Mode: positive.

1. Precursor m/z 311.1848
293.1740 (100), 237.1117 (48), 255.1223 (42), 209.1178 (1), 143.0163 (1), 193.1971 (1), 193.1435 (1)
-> Ion C17H27O5+, likely [M+H]+ of C17H26O5; structure open. Estimated probability 0.98. Observed at 9.7 min.
Peaks:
  237.1117 C13H17O4+
  255.1223 C13H19O5+
  293.1740 C17H25O4+

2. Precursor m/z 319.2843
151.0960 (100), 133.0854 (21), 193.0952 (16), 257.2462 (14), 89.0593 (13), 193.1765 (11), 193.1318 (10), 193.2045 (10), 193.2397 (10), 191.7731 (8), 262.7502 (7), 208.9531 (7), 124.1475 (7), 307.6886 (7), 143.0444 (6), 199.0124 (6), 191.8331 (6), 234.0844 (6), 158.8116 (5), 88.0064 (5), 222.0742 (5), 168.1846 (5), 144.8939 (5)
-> Ion C18H39O4+, likely [M+H]+ of C18H38O4; structure open. Estimated probability 0.95. Observed at 11.2 min.
Peaks:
  151.0960 C6H15O4+
  257.2462 C16H33O2+
Candidates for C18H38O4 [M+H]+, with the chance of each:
  Triethylene Glycol Monododecyl Ether, CCCCCCCCCCCCOCCOCCOCCO, p=0.16
  something else, p=0.84

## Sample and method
Acquired on: LTQ Orbitrap
Method: positive ionization, DDA, LTQ Orbitrap
Run type: blank
Project: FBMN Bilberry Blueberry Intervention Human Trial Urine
